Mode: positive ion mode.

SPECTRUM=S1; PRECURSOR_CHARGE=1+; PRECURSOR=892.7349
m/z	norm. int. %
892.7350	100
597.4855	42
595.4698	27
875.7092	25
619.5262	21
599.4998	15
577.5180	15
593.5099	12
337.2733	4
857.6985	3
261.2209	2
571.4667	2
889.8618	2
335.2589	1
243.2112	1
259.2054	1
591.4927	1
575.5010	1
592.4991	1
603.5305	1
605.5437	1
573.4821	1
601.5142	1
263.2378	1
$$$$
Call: Level 3: TG 54:8 | C57H94O6 | [M+NH4]+. Retention time: 584 s.
Assigned peaks: 261.2209 C18H29O+; 337.2733 C21H37O3+; 577.5180 C37H69O4+; 595.4698 C39H63O4+; 597.4855 C39H65O4+; 857.6985 C57H93O5+ (H2O + NH3 lost); 875.7092 C57H95O6+ (NH3 lost); 892.7350 precursor

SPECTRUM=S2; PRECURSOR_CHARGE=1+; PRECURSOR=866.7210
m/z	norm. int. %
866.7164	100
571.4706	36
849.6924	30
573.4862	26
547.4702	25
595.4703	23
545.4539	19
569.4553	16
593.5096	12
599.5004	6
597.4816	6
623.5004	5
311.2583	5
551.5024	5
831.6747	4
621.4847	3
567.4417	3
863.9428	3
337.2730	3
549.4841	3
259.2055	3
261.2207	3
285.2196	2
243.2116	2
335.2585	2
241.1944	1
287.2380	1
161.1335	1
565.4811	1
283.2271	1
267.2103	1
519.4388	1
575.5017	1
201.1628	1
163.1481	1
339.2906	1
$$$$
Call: Level 4: C55H96NO6+. Retention time: 583 s.
Assigned peaks: 241.1944 C18H25+; 243.2116 C18H27+; 259.2055 C18H27O+; 261.2207 C18H29O+; 311.2583 C19H35O3+; 335.2585 C21H35O3+; 337.2730 C21H37O3+; 547.4702 C35H63O4+; 551.5024 C35H67O4+; 567.4417 C37H59O4+; 569.4553 C37H61O4+; 571.4706 C37H63O4+; 573.4862 C37H65O4+; 595.4703 C39H63O4+; 866.7164 precursor

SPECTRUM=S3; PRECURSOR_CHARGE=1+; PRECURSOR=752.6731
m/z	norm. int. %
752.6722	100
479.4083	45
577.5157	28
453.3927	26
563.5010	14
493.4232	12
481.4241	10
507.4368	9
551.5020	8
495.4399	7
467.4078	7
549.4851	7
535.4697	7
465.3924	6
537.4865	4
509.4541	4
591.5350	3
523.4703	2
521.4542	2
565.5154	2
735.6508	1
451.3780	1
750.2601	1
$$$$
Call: Lipid: TG 43:1 (C46H86O6, [M+NH4]+). Retention time: 585 s.
Assigned peaks: 453.3927 C28H53O4+; 465.3924 C29H53O4+; 467.4078 C29H55O4+; 479.4083 C30H55O4+; 481.4241 C30H57O4+; 493.4232 C31H57O4+; 495.4399 C31H59O4+; 523.4703 C33H63O4+; 537.4865 C34H65O4+; 551.5020 C35H67O4+; 563.5010 C36H67O4+; 591.5350 C38H71O4+; 752.6722 precursor

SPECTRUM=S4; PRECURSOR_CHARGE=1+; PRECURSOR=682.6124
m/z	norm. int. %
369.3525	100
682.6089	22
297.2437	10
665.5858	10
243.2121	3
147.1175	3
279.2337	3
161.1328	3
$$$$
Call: Lipid CE 18:2;O (C45H76O3, [M+NH4]+); chains and positions are not fixed. Confidence 0.99. Retention time: 582 s.
Assigned peaks: 297.2437 C18H33O3+; 369.3525 C27H45+; 665.5858 C45H77O3+ (NH3 lost); 682.6089 precursor

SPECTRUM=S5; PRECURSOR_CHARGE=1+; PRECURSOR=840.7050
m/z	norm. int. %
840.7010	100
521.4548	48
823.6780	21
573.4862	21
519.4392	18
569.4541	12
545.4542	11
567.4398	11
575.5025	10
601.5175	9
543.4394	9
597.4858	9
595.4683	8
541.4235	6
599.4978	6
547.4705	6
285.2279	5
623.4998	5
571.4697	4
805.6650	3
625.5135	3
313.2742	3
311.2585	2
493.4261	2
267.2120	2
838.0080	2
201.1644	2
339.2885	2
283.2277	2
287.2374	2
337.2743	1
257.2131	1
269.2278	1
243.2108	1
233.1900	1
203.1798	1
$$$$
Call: Lipid: TG 50:6 (C53H90O6, [M+NH4]+). Retention time: 583 s.
Assigned peaks: 201.1644 C15H21+; 267.2120 C20H27+; 311.2585 C19H35O3+; 313.2742 C19H37O3+; 339.2885 C21H39O3+; 493.4261 C31H57O4+; 519.4392 C33H59O4+; 521.4548 C33H61O4+; 541.4235 C35H57O4+; 543.4394 C35H59O4+; 545.4542 C35H61O4+; 547.4705 C35H63O4+; 567.4398 C37H59O4+; 569.4541 C37H61O4+; 571.4697 C37H63O4+; 573.4862 C37H65O4+; 575.5025 C37H67O4+; 597.4858 C39H65O4+; 601.5175 C39H69O4+; 823.6780 C53H91O6+ (NH3 lost); 840.7010 precursor

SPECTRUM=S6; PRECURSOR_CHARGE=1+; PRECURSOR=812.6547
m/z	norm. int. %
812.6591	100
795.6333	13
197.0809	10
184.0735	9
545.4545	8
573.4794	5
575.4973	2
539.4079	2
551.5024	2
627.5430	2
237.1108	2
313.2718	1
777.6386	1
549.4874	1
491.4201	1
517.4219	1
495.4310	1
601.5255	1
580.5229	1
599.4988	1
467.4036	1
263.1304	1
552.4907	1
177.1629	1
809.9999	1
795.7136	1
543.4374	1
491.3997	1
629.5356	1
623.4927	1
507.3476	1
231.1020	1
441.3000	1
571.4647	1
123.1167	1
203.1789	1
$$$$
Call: Level 4: C47H91NO7P+. Retention time: 575 s.
Assigned peaks: 123.1167 C9H15+; 184.0735 C5H15NO4P+; 197.0809 C10H13O4+; 203.1789 C15H23+; 231.1020 C14H15O3+; 507.3476 C26H52O7P+; 539.4079 C28H60O7P+; 545.4545 C35H61O4+; 549.4874 C35H65O4+; 551.5024 C35H67O4+; 573.4794 C36H63NO4+•; 777.6386 C47H88NO5P+•; 795.6333 C47H88O7P+ (NH3 lost); 812.6591 precursor

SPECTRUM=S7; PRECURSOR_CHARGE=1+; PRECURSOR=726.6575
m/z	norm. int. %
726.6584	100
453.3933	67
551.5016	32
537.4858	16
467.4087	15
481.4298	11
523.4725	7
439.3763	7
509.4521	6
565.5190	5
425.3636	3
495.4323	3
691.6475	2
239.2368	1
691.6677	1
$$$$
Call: Lipid: TG 41:0 (C44H84O6, [M+NH4]+). Retention time: 582 s.
Assigned peaks: 425.3636 C26H49O4+; 439.3763 C27H51O4+; 453.3933 C28H53O4+; 467.4087 C29H55O4+; 481.4298 C30H57O4+; 523.4725 C33H63O4+; 537.4858 C34H65O4+; 551.5016 C35H67O4+; 565.5190 C36H69O4+; 726.6584 precursor

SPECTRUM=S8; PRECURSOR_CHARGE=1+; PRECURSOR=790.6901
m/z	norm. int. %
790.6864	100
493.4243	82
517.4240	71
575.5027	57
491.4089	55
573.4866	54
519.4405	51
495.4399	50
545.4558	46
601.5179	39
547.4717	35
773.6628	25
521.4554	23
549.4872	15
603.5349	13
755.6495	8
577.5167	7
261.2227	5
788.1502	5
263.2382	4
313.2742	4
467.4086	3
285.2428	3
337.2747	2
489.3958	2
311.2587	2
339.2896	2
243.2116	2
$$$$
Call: triacylglycerol; TG 46:3; C49H88O6; [M+NH4]+. Retention time: 582 s.
Assigned peaks: 261.2227 C18H29O+; 263.2382 C18H31O+; 313.2742 C19H37O3+; 491.4089 C31H55O4+; 493.4243 C31H57O4+; 495.4399 C31H59O4+; 517.4240 C33H57O4+; 519.4405 C33H59O4+; 521.4554 C33H61O4+; 545.4558 C35H61O4+; 547.4717 C35H63O4+; 549.4872 C35H65O4+; 573.4866 C37H65O4+; 575.5027 C37H67O4+; 577.5167 C37H69O4+; 601.5179 C39H69O4+; 603.5349 C39H71O4+; 773.6628 C49H89O6+ (NH3 lost); 790.6864 precursor

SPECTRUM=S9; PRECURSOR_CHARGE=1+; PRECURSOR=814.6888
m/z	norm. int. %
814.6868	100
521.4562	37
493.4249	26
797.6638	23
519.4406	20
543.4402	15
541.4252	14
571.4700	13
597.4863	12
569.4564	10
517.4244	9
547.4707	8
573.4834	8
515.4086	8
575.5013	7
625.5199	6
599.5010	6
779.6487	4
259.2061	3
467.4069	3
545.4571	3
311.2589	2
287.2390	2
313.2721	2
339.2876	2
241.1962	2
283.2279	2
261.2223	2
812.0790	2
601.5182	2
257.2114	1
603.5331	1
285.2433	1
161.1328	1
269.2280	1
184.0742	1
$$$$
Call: [M+NH4]+ of TG 48:5, C51H88O6 (rule-based lipid annotation). Retention time: 575 s.
Assigned peaks: 241.1962 C18H25+; 259.2061 C18H27O+; 261.2223 C18H29O+; 283.2279 C17H31O3+; 287.2390 C20H31O+; 311.2589 C19H35O3+; 493.4249 C31H57O4+; 515.4086 C33H55O4+; 517.4244 C33H57O4+; 519.4406 C33H59O4+; 521.4562 C33H61O4+; 541.4252 C35H57O4+; 543.4402 C35H59O4+; 545.4571 C35H61O4+; 547.4707 C35H63O4+; 569.4564 C37H61O4+; 571.4700 C37H63O4+; 575.5013 C37H67O4+; 597.4863 C39H65O4+; 599.5010 C39H67O4+; 601.5182 C39H69O4+; 625.5199 C41H69O4+; 797.6638 C51H89O6+ (NH3 lost); 814.6868 precursor

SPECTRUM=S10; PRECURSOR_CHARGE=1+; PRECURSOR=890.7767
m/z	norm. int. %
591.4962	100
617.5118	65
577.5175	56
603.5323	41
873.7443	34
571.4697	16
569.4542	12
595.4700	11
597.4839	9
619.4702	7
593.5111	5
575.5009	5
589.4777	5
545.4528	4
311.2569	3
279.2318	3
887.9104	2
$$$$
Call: Ion formula C55H104NO7+; adduct and structure open. Confidence 0.99. Retention time: 578 s.
Assigned peaks: 577.5175 C37H69O4+; 591.4962 C37H67O5+; 603.5323 C39H71O4+; 617.5118 C39H69O5+

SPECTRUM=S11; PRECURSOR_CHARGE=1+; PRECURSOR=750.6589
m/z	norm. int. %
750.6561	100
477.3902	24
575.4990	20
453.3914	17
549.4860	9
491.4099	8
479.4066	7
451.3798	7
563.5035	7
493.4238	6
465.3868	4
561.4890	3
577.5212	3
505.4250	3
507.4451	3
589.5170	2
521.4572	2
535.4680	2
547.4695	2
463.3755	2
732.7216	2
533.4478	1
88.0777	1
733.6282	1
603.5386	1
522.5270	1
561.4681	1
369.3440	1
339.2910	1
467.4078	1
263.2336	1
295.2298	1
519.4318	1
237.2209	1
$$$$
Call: [M+NH4]+ of TG 43:2, C46H84O6 (rule-based lipid annotation). Retention time: 569 s.
Assigned peaks: 451.3798 C28H51O4+; 491.4099 C31H55O4+; 493.4238 C31H57O4+; 505.4250 C32H57O4+; 507.4451 C32H59O4+; 521.4572 C33H61O4+; 522.5270 C34H68NO2+; 549.4860 C35H65O4+; 561.4890 C36H65O4+; 563.5035 C36H67O4+; 577.5212 C37H69O4+; 589.5170 C38H69O4+; 603.5386 C39H71O4+; 750.6561 precursor

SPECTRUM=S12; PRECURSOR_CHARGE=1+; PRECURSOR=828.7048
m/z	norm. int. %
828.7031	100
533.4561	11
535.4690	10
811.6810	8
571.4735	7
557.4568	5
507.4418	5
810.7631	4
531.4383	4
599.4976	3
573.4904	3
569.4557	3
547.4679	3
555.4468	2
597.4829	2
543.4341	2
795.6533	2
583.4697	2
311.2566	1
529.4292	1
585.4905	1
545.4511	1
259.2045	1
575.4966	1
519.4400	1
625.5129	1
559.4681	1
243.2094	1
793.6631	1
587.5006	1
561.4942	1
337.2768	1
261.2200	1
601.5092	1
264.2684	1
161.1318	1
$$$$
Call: Level 3: TG 49:5 | C52H90O6 | [M+NH4]+. Retention time: 583 s.
Assigned peaks: 161.1318 C12H17+; 264.2684 C18H34N+; 507.4418 C32H59O4+; 519.4400 C33H59O4+; 529.4292 C34H57O4+; 533.4561 C34H61O4+; 557.4568 C36H61O4+; 569.4557 C37H61O4+; 571.4735 C37H63O4+; 573.4904 C37H65O4+; 583.4697 C38H63O4+; 585.4905 C38H65O4+; 811.6810 C52H91O6+ (NH3 lost); 828.7031 precursor

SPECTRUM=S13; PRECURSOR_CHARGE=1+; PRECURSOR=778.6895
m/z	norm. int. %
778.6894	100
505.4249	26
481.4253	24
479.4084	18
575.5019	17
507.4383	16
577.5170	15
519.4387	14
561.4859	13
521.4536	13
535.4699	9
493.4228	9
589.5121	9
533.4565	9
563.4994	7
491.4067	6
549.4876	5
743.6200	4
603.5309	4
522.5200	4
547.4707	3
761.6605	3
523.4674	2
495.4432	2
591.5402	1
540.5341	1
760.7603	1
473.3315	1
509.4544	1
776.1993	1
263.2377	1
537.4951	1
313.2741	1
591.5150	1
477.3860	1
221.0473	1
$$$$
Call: Ion formula C48H92NO6+; adduct and structure open. Confidence 1.00. Retention time: 587 s.
Assigned peaks: 263.2377 C18H31O+; 479.4084 C30H55O4+; 481.4253 C30H57O4+; 495.4432 C31H59O4+; 505.4249 C32H57O4+; 509.4544 C32H61O4+; 519.4387 C33H59O4+; 533.4565 C34H61O4+; 535.4699 C34H63O4+; 540.5341 C34H70NO3+; 547.4707 C35H63O4+; 549.4876 C35H65O4+; 561.4859 C36H65O4+; 575.5019 C37H67O4+; 577.5170 C37H69O4+; 589.5121 C37H67NO4+•; 591.5402 C38H71O4+; 778.6894 precursor

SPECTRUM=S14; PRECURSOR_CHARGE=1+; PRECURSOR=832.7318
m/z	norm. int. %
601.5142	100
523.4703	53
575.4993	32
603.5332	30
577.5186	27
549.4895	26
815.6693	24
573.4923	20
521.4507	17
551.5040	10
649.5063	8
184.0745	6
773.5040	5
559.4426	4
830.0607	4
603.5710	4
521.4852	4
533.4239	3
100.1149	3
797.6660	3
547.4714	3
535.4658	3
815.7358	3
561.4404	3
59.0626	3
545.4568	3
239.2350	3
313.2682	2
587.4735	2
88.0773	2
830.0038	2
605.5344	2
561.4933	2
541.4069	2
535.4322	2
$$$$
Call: [M+NH4]+ of TG 49:3, C52H94O6 (rule-based lipid annotation). Retention time: 571 s.
Assigned peaks: 523.4703 C33H63O4+; 549.4895 C35H65O4+; 551.5040 C35H67O4+; 573.4923 C37H65O4+; 577.5186 C37H69O4+; 603.5332 C39H71O4+

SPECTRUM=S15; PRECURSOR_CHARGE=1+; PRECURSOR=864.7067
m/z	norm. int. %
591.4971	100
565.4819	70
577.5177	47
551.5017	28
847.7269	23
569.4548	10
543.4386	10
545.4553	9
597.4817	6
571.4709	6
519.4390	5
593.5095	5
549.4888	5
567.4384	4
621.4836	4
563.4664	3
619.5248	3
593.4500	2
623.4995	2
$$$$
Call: Best ion formula, uncertain: C55H94NO6+. Retention time: 573 s.
Assigned peaks: 519.4390 C33H59O4+; 543.4386 C35H59O4+; 545.4553 C35H61O4+; 549.4888 C35H65O4+; 551.5017 C35H67O4+; 565.4819 C35H65O5+; 569.4548 C37H61O4+; 571.4709 C37H63O4+; 577.5177 C37H69O4+; 591.4971 C37H67O5+

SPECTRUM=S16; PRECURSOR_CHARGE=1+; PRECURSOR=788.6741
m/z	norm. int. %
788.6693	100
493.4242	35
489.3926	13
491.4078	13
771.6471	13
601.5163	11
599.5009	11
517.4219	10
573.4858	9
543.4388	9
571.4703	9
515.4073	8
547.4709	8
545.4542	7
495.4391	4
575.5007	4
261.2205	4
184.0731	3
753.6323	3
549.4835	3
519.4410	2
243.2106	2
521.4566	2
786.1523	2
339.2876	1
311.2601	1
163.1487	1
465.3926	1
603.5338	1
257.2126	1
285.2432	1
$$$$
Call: triacylglycerol; TG 46:4; C49H86O6; [M+NH4]+. Retention time: 570 s.
Assigned peaks: 243.2106 C18H27+; 261.2205 C18H29O+; 489.3926 C31H53O4+; 491.4078 C31H55O4+; 493.4242 C31H57O4+; 495.4391 C31H59O4+; 515.4073 C33H55O4+; 519.4410 C33H59O4+; 521.4566 C33H61O4+; 543.4388 C35H59O4+; 545.4542 C35H61O4+; 547.4709 C35H63O4+; 571.4703 C37H63O4+; 573.4858 C37H65O4+; 599.5009 C39H67O4+; 771.6471 C49H87O6+ (NH3 lost); 788.6693 precursor

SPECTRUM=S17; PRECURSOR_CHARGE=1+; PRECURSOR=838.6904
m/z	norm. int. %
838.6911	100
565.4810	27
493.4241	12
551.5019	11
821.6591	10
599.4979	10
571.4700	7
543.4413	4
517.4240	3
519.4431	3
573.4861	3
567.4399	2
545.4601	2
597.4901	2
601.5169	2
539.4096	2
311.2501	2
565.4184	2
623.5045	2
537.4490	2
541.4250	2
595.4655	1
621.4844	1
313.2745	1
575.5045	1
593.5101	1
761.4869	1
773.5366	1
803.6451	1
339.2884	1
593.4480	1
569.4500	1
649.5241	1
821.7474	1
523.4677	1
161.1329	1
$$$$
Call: Ion formula C53H92NO6+; adduct and structure open. Confidence 0.97. Retention time: 573 s.
Assigned peaks: 313.2745 C19H37O3+; 493.4241 C31H57O4+; 517.4240 C33H57O4+; 519.4431 C33H59O4+; 537.4490 C33H61O5+; 539.4096 C35H55O4+; 541.4250 C35H57O4+; 543.4413 C35H59O4+; 545.4601 C35H61O4+; 551.5019 C35H67O4+; 565.4810 C35H65O5+; 567.4399 C37H59O4+; 571.4700 C37H63O4+; 573.4861 C37H65O4+; 597.4901 C39H65O4+; 601.5169 C39H69O4+; 623.5045 C41H67O4+; 838.6911 precursor

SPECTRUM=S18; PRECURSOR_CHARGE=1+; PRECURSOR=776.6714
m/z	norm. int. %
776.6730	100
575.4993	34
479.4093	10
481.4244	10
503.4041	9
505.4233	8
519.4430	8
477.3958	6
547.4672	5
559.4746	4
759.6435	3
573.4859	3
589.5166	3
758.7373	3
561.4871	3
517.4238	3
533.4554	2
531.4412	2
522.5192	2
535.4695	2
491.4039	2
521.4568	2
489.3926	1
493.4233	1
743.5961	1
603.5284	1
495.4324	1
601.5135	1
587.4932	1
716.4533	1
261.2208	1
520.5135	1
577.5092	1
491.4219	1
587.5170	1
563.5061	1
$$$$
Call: Level 3: TG 45:3 | C48H86O6 | [M+NH4]+. Only the total of carbons and double bonds is known. Retention time: 575 s.
Assigned peaks: 477.3958 C30H53O4+; 479.4093 C30H55O4+; 481.4244 C30H57O4+; 489.3926 C31H53O4+; 493.4233 C31H57O4+; 505.4233 C32H57O4+; 517.4238 C33H57O4+; 519.4430 C33H59O4+; 521.4568 C33H61O4+; 531.4412 C34H59O4+; 533.4554 C34H61O4+; 559.4746 C36H63O4+; 561.4871 C36H65O4+; 573.4859 C37H65O4+; 589.5166 C38H69O4+; 776.6730 precursor

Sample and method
Sample origin: Homo sapiens
Treatment: electroconvulsive therapy
Method: QTOF positive mode
Material: blood plasma
Clinical group: treatment-resistant depression
Time: about 3 weeks, before tenth ECT
Title: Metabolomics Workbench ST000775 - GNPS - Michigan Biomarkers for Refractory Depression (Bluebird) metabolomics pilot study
